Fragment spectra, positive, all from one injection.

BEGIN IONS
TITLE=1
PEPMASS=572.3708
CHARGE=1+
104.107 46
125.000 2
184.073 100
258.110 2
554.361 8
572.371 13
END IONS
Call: Lipid: LPC 22:4 (C30H54NO7P, [M+H]+). RT = 1132 s.
Peaks:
  104.107 C5H14NO+
  184.073 C5H15NO4P+
  554.361 C30H53NO6P+ (H2O lost)
  572.371 C30H55NO7P+ (precursor)

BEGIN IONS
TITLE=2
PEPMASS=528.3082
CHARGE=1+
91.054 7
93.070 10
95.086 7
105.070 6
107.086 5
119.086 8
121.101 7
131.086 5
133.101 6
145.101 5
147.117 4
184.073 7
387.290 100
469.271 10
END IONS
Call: Ion formula C27H47NO7P+; adduct and structure open. Likely class: Glycerophospholipids. RT = 1038 s.
Peaks:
  91.054 C7H7+
  93.070 C7H9+
  95.086 C7H11+
  105.070 C8H9+
  107.086 C8H11+
  119.086 C9H11+
  121.101 C9H13+
  131.086 C10H11+
  133.101 C10H13+
  145.101 C11H13+
  147.117 C11H15+
  184.073 C5H15NO4P+
  387.290 C25H39O3+
  469.271 C25H42O6P+ (C2H5NO lost)

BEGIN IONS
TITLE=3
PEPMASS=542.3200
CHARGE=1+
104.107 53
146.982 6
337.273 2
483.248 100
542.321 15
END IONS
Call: Ion C26H50NNaO7P+, likely [M+Na]+ of C26H50NO7P; structure open. Likely class: Glycerophospholipids. RT = 934 s.
Peaks:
  104.107 C5H14NO+
  146.982 C2H5NaO4P+
  483.248 C23H41NaO7P+ (C3H9N lost)
  542.321 C26H50NNaO7P+ (precursor)

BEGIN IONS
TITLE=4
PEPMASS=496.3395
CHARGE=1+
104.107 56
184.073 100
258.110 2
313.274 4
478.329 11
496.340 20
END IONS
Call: LPC 16:0, C24H50NO7P, [M+H]+; lysophosphatidylcholine by its class-specific fragments. RT = 1108 s.
Peaks:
  104.107 C5H14NO+
  184.073 C5H15NO4P+
  478.329 C24H49NO6P+ (H2O lost)
  496.340 C24H51NO7P+ (precursor)

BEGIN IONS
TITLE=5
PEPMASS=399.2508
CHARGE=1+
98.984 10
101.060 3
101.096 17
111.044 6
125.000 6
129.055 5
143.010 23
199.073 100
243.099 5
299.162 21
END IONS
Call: [M+H]+ of C18H39O7P. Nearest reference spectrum Tri(butoxyethyl)phosphate, C(CCC)OCCOP(=O)(OCCOCCCC)OCCOCCCC; the fit is partial, so an isomer is as likely. Belongs to Organic acids and derivatives / Organic phosphoric acids and derivatives. RT = 596 s.
Peaks:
  98.984 H4O4P+
  101.096 C6H13O+
  125.000 C2H6O4P+
  143.010 C2H8O5P+
  199.073 C6H16O5P+
  243.099 C8H20O6P+
  299.162 C12H28O6P+

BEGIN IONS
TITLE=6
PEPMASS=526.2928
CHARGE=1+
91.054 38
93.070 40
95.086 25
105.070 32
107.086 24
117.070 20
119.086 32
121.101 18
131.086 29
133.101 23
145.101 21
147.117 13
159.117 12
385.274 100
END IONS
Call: Level 3: LPE 22:6 | C27H44NO7P | [M+H]+. The chain is known only by its carbons and double bonds. RT = 856 s.
Peaks:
  91.054 C7H7+
  93.070 C7H9+
  95.086 C7H11+
  105.070 C8H9+
  107.086 C8H11+
  117.070 C9H9+
  119.086 C9H11+
  121.101 C9H13+
  131.086 C10H11+
  133.101 C10H13+
  145.101 C11H13+
  147.117 C11H15+
  159.117 C12H15+
  385.274 C25H37O3+

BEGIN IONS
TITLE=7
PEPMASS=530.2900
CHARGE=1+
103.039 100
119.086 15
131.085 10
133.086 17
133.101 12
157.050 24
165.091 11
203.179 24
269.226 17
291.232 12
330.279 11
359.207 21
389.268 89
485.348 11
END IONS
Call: Ion C26H45NO8P+, likely [M+H]+ of C26H44NO8P; structure open. Likely class: Glycerophospholipids. RT = 939 s.
Possible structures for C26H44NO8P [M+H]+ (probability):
  CCCCCC=CCC=CCC=CCC=CCCCC(=O)OCC(COP(=O)(O)OCCN)OC=O (in silico): 0.07
  CCCCCC=CCC=CCC=CCC=CCCCC(=O)OC(COC=O)COP(=O)(O)OCCN (in silico): 0.06
  something else: 0.87
Peaks:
  103.039 C4H7O3+
  119.086 C9H11+
  131.085 C10H11+
  133.086 C6H13O3+
  133.101 C10H13+
  157.050 C7H9O4+
  165.091 C10H13O2+
  203.179 C15H23+
  269.226 C20H29+
  291.232 C19H31O2+
  330.279 C22H36NO+
  389.268 C24H37O4+

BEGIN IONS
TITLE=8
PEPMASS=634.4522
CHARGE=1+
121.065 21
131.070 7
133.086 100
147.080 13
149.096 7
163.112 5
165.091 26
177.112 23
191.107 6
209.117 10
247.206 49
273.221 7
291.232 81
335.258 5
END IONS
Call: [M+NH4]+ of C33H60O10: Nonoxynol-9, CCCCCCCCCc1ccc(OCCOCCOCCOCCOCCOCCOCCOCCOCCO)cc1, or an isomer much like it. Likely class: Phenol ethers. RT = 883 s.
Possible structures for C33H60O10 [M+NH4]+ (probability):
  Nonoxynol-9, CCCCCCCCCc1ccc(OCCOCCOCCOCCOCCOCCOCCOCCOCCO)cc1: 0.26
  CCC(C)CCC(CC)c1ccc(OCCOCCOCCOCCOCCOCCOCCOCCOCCO)cc1: 0.07
  CCC(C)CC(C)(CC)c1ccc(OCCOCCOCCOCCOCCOCCOCCOCCOCCO)cc1: 0.06
  CCCCCCC(C)(C)c1ccc(OCCOCCOCCOCCOCCOCCOCCOCCOCCO)cc1: 0.05
  something else: 0.56
Peaks:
  121.065 C8H9O+
  131.070 C6H11O3+
  133.086 C6H13O3+
  147.080 C10H11O+
  149.096 C10H13O+
  163.112 C11H15O+
  165.091 C10H13O2+
  177.112 C8H17O4+
  191.107 C12H15O2+
  209.117 C12H17O3+
  247.206 C17H27O+
  273.221 C19H29O+
  291.232 C19H31O2+
  335.258 C21H35O3+

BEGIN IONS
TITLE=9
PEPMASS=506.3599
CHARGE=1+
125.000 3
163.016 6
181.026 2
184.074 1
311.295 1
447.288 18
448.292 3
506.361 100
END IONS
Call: C26H52NO6P, seen as [M+H]+: LPC O-18:2. The chain is known only by its carbons and double bonds. Belongs to ether lysophosphatidylcholine. RT = 1368 s.
Peaks:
  125.000 C2H6O4P+
  163.016 C5H8O4P+
  181.026 C5H10O5P+
  184.074 C5H15NO4P+
  447.288 C23H44O6P+ (C3H9N lost)
  506.361 C26H53NO6P+ (precursor)

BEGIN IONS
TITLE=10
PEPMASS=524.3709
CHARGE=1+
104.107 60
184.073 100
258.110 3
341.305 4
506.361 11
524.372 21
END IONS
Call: [M+H]+ of LPC 18:0, C26H54NO7P (rule-based lipid annotation). RT = 1427 s.
Peaks:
  104.107 C5H14NO+
  184.073 C5H15NO4P+
  506.361 C26H53NO6P+ (H2O lost)
  524.372 C26H55NO7P+ (precursor)

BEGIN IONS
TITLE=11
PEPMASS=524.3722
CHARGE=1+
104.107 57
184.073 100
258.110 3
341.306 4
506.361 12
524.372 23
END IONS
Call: [M+H]+ of LPC 18:0, C26H54NO7P (rule-based lipid annotation). RT = 1361 s.
Peaks:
  104.107 C5H14NO+
  184.073 C5H15NO4P+
  506.361 C26H53NO6P+ (H2O lost)
  524.372 C26H55NO7P+ (precursor)

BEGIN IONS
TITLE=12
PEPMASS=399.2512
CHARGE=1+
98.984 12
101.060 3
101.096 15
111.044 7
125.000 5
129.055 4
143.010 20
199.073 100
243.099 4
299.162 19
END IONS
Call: Tentative: Tri(butoxyethyl)phosphate (C18H39O7P, [M+H]+), C(COCCCC)OP(=O)(OCCOCCCC)OCCOCCCC, or a close isomer. RT = 537 s.
Peaks:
  98.984 H4O4P+
  101.096 C6H13O+
  125.000 C2H6O4P+
  143.010 C2H8O5P+
  199.073 C6H16O5P+
  243.099 C8H20O6P+
  299.162 C12H28O6P+

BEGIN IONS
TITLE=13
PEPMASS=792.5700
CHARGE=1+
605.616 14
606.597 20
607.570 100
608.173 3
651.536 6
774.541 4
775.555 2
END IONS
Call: phosphatidylserine; PS 36:0; C42H82NO10P; [M+H]+. Only the total of carbons and double bonds is known. RT = 591 s

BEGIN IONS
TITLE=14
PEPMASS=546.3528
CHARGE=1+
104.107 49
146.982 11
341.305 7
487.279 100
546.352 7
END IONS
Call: [M+Na]+ of LPC 18:0, C26H54NO7P; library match, given at the level the spectrum supports. Branching and the place of the chain on the backbone are not determined. Class: lysophosphatidylcholine. RT = 1352 s.
Peaks:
  104.107 C5H14NO+
  146.982 C2H5NaO4P+
  341.305 C21H41O3+
  487.279 C23H45NaO7P+ (C3H9N lost)
  546.352 C26H54NNaO7P+ (precursor)

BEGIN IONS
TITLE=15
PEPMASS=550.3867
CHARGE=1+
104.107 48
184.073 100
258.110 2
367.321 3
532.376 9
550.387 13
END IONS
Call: Level 3: LPC 20:1 | C28H56NO7P | [M+H]+. Double-bond position and branching are not determined. RT = 1396 s.
Peaks:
  104.107 C5H14NO+
  184.073 C5H15NO4P+
  532.376 C28H55NO6P+ (H2O lost)
  550.387 C28H57NO7P+ (precursor)

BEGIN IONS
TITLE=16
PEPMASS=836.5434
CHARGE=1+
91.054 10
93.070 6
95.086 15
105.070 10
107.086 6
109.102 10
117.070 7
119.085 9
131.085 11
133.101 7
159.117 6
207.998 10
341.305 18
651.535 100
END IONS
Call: [M+H]+ of PS 40:6, C46H78NO10P (rule-based lipid annotation). RT = 324 s.
Peaks:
  91.054 C7H7+
  93.070 C7H9+
  95.086 C7H11+
  105.070 C8H9+
  107.086 C8H11+
  109.102 C8H13+
  117.070 C9H9+
  119.085 C9H11+
  131.085 C10H11+
  133.101 C10H13+
  159.117 C12H15+
  341.305 C21H41O3+

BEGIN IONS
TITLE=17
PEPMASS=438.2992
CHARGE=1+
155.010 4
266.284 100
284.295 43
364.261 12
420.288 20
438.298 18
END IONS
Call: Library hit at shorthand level: LPE O-16:1 | C21H44NO6P | [M+H]+. Class: ether lysophosphatidylethanolamine. RT = 1272 s.
Peaks:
  155.010 C3H8O5P+
  266.284 C18H36N+
  284.295 C18H38NO+
  364.261 C18H39NO4P+ (C3H6O2 lost)
  420.288 C21H43NO5P+ (H2O lost)
  438.298 C21H45NO6P+ (precursor)

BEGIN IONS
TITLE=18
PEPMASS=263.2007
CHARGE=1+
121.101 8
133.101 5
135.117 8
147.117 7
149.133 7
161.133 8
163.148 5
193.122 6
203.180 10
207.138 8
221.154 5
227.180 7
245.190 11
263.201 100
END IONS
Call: Ion formula C17H27O2+; adduct and structure open. RT = 455 s.
Peaks:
  121.101 C9H13+
  133.101 C10H13+
  135.117 C10H15+
  147.117 C11H15+
  149.133 C11H17+
  161.133 C12H17+
  163.148 C12H19+
  193.122 C12H17O2+ (C5H10 lost)
  203.180 C15H23+ (C2H4O2 lost)
  207.138 C13H19O2+ (C4H8 lost)
  221.154 C14H21O2+ (C3H6 lost)
  227.180 C17H23+ (2 H2O lost)
  245.190 C17H25O+ (H2O lost)
  263.201 C17H27O2+ (precursor)

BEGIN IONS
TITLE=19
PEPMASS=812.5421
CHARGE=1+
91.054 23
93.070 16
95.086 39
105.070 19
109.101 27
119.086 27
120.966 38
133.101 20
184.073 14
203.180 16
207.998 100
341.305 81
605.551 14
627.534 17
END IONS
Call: [M+H]+ of PS 38:4, C44H78NO10P; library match, given at the level the spectrum supports. Sum composition; the individual chains are not resolved. Class: phosphatidylserine. RT = 851 s.
Peaks:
  91.054 C7H7+
  93.070 C7H9+
  95.086 C7H11+
  105.070 C8H9+
  109.101 C8H13+
  119.086 C9H11+
  133.101 C10H13+
  184.073 C5H15NO4P+
  203.180 C15H23+
  341.305 C21H41O3+
  627.534 C41H71O4+

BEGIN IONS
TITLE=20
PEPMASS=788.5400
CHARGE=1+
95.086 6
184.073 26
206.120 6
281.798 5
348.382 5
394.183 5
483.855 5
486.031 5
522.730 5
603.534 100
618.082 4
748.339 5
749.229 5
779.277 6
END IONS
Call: Level 3: PS 36:2 | C42H78NO10P | [M+H]+. Only the total of carbons and double bonds is known. RT = 309 s.
Peaks:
  95.086 C7H11+
  394.183 C13H33NO10P+
  603.534 C39H71O4+

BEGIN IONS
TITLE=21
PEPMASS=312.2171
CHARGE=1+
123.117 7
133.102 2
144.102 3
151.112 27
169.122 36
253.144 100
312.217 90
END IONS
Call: Ion formula C17H30NO4+; adduct and structure open. Likely class: Fatty Acyls. RT = 293 s.
Peaks:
  123.117 C9H15+
  151.112 C10H15O+
  169.122 C10H17O2+
  253.144 C14H21O4+ (C3H9N lost)
  312.217 C17H30NO4+ (precursor)

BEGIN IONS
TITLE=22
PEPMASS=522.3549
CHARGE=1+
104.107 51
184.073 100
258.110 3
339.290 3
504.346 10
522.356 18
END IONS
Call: Level 3: LPC 18:1 | C26H52NO7P | [M+H]+. RT = 1116 s.
Peaks:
  104.107 C5H14NO+
  184.073 C5H15NO4P+
  504.346 C26H51NO6P+ (H2O lost)
  522.356 C26H53NO7P+ (precursor)

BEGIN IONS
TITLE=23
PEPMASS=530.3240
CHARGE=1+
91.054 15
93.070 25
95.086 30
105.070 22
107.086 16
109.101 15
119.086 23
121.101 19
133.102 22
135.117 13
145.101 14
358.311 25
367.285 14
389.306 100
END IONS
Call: lysophosphatidylethanolamine; LPE 22:4; C27H48NO7P; [M+H]+. The chain is known only by its carbons and double bonds. RT = 1174 s.
Peaks:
  91.054 C7H7+
  93.070 C7H9+
  95.086 C7H11+
  105.070 C8H9+
  107.086 C8H11+
  109.101 C8H13+
  119.086 C9H11+
  121.101 C9H13+
  133.102 C10H13+
  135.117 C10H15+
  145.101 C11H13+
  358.311 C24H40NO+
  367.285 C22H39O4+
  389.306 C25H41O3+

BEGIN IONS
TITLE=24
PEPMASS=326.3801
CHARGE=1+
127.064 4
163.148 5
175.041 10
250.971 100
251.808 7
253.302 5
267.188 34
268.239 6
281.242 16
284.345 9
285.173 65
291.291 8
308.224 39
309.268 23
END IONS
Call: Not annotated. RT = 1148 s

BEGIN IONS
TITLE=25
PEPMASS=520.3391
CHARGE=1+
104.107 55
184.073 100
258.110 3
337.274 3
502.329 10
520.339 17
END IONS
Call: lysophosphatidylcholine; LPC 18:2; C26H50NO7P; [M+H]+. Double-bond position and branching are not determined. RT = 921 s.
Peaks:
  104.107 C5H14NO+
  184.073 C5H15NO4P+
  502.329 C26H49NO6P+ (H2O lost)
  520.339 C26H51NO7P+ (precursor)

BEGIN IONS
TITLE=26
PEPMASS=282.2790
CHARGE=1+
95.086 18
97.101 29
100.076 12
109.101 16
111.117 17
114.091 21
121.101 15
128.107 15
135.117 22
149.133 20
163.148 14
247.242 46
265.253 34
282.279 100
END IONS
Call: [M+H]+ of FA 18:1 amide, C18H35NO; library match, given at the level the spectrum supports. Double-bond position and branching are not determined. Belongs to fatty acid amide. RT = 1381 s.
Peaks:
  95.086 C7H11+
  97.101 C7H13+
  100.076 C5H10NO+
  109.101 C8H13+
  111.117 C8H15+
  114.091 C6H12NO+
  121.101 C9H13+
  128.107 C7H14NO+
  135.117 C10H15+
  149.133 C11H17+
  247.242 C18H31+ (H2O + NH3 lost)
  265.253 C18H33O+ (NH3 lost)
  282.279 C18H36NO+ (precursor)

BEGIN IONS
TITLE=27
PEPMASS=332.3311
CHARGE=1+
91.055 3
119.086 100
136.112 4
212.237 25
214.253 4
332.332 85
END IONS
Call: Ion formula C23H42N+; adduct and structure open. Likely class: Benzene and substituted derivatives. RT = 948 s.
Peaks:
  119.086 C9H11+
  212.237 C14H30N+
  332.332 C23H42N+ (precursor)

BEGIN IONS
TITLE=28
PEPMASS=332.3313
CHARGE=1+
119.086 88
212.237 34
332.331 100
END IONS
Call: Ion formula C23H42N+; adduct and structure open. RT = 881 s.
Peaks:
  119.086 C9H11+
  212.237 C14H30N+
  332.331 C23H42N+ (precursor)

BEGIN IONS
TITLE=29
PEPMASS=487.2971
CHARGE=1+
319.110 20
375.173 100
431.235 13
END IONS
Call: Ion C29H44O4P+, likely [M+H]+ of C29H43O4P; structure open. RT = 614 s.
Possible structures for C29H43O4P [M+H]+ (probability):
  CC(C)(C)c1cc2c(c(C(C)(C)C)c1)OP(=O)(O)Oc1c(cc(C(C)(C)C)cc1C(C)(C)C)C2: 0.45
  CC(C)(C)c1ccc2c(C(C)(C)C)c1Cc1c(C(C)(C)C)ccc(c1C(C)(C)C)OP(=O)(O)O2: 0.04
  COP1(=O)Oc2c(cc(C(C)(C)C)cc2C(C)(C)C)-c2cc(C(C)(C)C)cc(C(C)(C)C)c2O1: 0.04
  CC(C)(C)c1cc2c(c(C(C)(C)C)c1)Cc1c(cc(C(C)(C)C)cc1C(C)(C)C)OP(=O)(O)O2: 0.04
  something else: 0.43
Peaks:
  319.110 C17H20O4P+
  375.173 C21H28O4P+
  431.235 C25H36O4P+ (C4H8 lost)

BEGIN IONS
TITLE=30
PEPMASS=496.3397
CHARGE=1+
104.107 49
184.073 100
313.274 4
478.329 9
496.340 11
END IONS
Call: [M+H]+ of LPC 16:0, C24H50NO7P (rule-based lipid annotation). RT = 1179 s.
Peaks:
  104.107 C5H14NO+
  184.073 C5H15NO4P+
  478.329 C24H49NO6P+ (H2O lost)
  496.340 C24H51NO7P+ (precursor)

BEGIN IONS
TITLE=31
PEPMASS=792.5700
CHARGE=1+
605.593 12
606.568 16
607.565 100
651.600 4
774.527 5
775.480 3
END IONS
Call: [M+H]+ of PS 36:0, C42H82NO10P (rule-based lipid annotation). RT = 1041 s.
Peaks:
  607.565 C39H75O4+

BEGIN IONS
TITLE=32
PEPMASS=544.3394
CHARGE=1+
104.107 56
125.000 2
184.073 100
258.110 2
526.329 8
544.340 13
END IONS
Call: lysophosphatidylcholine; LPC 20:4; C28H50NO7P; [M+H]+. Double-bond position and branching are not determined. RT = 914 s.
Peaks:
  104.107 C5H14NO+
  184.073 C5H15NO4P+
  526.329 C28H49NO6P+ (H2O lost)
  544.340 C28H51NO7P+ (precursor)

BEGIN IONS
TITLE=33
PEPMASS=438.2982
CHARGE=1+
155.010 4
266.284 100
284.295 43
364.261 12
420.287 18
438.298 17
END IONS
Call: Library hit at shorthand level: LPE O-16:1 | C21H44NO6P | [M+H]+. RT = 1207 s.
Peaks:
  155.010 C3H8O5P+
  266.284 C18H36N+
  284.295 C18H38NO+
  364.261 C18H39NO4P+ (C3H6O2 lost)
  420.287 C21H43NO5P+ (H2O lost)
  438.298 C21H45NO6P+ (precursor)

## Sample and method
Species: Mus musculus
Acquired on: LTQ Orbitrap Velos
This injection: material: lung; time: 7 days; method: lipidomics LC-MS/MS positive mode, LTQ Orbitrap Velos
Title: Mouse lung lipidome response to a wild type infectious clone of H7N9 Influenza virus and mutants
Tags: omics, lipidomics, H7N9
